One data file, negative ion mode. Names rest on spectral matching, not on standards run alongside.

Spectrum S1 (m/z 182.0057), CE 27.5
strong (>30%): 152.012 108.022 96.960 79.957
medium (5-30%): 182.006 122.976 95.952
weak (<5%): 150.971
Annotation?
Unassigned.

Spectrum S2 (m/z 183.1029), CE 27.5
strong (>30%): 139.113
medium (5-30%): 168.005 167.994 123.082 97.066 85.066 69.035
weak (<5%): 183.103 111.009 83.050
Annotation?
Fragments: 139.113 C9H15O-, 123.082 C8H11O-, 111.009 C5H3O3-, 97.066 C6H9O-, 85.066 C5H9O-, 69.035 C4H5O-. Composition C10H15O3-; not identified further.

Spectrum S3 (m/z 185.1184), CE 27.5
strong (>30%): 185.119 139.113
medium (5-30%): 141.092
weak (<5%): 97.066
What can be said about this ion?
Composition C10H17O3-; not identified further.

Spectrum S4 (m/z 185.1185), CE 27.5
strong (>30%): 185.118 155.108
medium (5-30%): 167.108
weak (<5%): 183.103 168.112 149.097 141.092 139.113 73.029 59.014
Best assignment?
Composition C10H17O3-; not identified further.

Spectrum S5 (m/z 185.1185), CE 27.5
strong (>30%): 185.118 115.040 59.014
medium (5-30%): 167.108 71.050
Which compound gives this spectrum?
Composition C10H17O3-; not identified further.

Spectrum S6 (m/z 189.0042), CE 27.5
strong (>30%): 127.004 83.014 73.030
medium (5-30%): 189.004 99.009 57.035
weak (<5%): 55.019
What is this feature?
Peaks explained: 127.004 C5H3O4-, 83.014 C4H3O2-, 73.030 C3H5O2-. Ion C6H5O7-, likely [M-H]- of C6H6O7; structure open. Likely class: Carboxylic acids and derivatives.
Structure candidates for C6H6O7 [M-H]-, most likely first: Hydroxycitric acid lactone, O=C1CC(O)(C(=O)O)C(C(=O)O)O1, p=0.19; 2-hydroxy-5-oxooxolane-2,3-dicarboxylic acid, O=C1CC(C(=O)O)C(O)(C(=O)O)O1, p=0.06; something else, p=0.75

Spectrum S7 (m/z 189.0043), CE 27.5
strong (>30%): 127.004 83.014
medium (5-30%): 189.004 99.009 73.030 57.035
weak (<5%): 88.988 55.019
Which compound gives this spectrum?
Ion C6H5O7-, likely [M-H]- of C6H6O7; structure open. Likely class: Carboxylic acids and derivatives.
Structure candidates for C6H6O7 [M-H]-, most likely first: Hydroxycitric acid lactone, O=C1CC(O)(C(=O)O)C(C(=O)O)O1, p=0.19; 2-hydroxy-5-oxooxolane-2,3-dicarboxylic acid, O=C1CC(C(=O)O)C(O)(C(=O)O)O1, p=0.06; something else, p=0.75

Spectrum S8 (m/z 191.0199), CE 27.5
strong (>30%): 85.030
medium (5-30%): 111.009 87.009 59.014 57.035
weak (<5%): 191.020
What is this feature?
Ion C6H7O7-, likely [M-H]- of C6H8O7; structure open.
Structure candidates for C6H8O7 [M-H]-, most likely first: Citric acid, O=C(O)CC(O)(CC(=O)O)C(=O)O, p=0.21; galactaro-1,5-lactone, O=C1OC(C(=O)O)C(O)C(O)C1O, p=0.21; Glucaro-1,4-lactone, O=C1OC(C(O)C(=O)O)C(O)C1O, p=0.18; 2,3,4,5-tetrahydroxy-6-oxohex-2-enoic acid, O=CC(O)C(O)C(O)=C(O)C(=O)O, p=0.07; something else, p=0.33

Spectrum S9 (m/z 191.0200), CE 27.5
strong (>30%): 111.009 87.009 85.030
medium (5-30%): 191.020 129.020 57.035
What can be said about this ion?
[M-H]- of Citric acid (C6H8O7); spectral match. O=C(O)CC(O)(CC(=O)O)C(=O)O. Compound class: Organic acids and derivatives > Carboxylic acids and derivatives.

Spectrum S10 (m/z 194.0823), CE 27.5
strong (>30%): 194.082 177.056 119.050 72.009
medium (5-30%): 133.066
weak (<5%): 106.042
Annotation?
Main product ions: 177.056 C10H9O3-, 133.066 C9H9O-, 119.050 C8H7O-, 72.009 C2H2NO2-. Composition C10H12NO3-; not identified further. Likely class: Carboxylic acids and derivatives.

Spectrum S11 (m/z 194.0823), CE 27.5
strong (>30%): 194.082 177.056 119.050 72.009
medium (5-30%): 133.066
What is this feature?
Composition C10H12NO3-; not identified further. Likely class: Carboxylic acids and derivatives.

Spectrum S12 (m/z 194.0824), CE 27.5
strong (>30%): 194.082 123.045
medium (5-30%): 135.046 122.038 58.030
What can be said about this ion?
Fragment formulas: 135.046 C8H7O2-, 123.045 C7H7O2-, 58.030 C2H4NO-. Composition C10H12NO3-; not identified further. Likely class: Phenols.

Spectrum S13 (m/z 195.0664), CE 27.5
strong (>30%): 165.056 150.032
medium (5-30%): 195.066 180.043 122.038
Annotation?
Composition C10H11O4-; not identified further.

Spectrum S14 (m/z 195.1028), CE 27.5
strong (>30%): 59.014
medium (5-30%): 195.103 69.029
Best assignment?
Composition C11H15O3-; not identified further.

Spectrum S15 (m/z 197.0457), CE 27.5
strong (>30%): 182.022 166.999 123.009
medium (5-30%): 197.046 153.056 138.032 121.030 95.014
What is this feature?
[M-H]-, C9H10O5, COc1cc(C(=O)O)cc(OC)c1O, Syringic acid [level 2]. Class: Benzenoids > Benzene and substituted derivatives.

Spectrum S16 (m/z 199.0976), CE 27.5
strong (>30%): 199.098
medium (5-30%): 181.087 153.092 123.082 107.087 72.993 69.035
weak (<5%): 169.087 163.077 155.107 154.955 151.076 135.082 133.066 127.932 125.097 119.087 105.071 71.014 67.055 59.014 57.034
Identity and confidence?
Composition C10H15O4-; not identified further.

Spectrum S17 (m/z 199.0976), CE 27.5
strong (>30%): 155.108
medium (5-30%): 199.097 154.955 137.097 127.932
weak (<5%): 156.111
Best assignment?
Fragments: 155.108 C9H15O2-, 137.097 C9H13O-. Composition C10H15O4-; not identified further.

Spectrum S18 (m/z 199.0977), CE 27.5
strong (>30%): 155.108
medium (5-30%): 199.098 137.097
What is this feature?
Composition C10H15O4-; not identified further.

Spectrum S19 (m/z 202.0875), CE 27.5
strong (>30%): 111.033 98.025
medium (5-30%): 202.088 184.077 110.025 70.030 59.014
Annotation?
Composition C12H12NO2-; not identified further.

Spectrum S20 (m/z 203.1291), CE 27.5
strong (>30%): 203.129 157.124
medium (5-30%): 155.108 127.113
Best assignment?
Composition C10H19O4-; not identified further.

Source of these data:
Organism listed for the study: Persicaria chinensis
MS platform: Q Exactive
Project: Reference metabolome of Persicaria chinensis, several tissues, redundant spectra removed
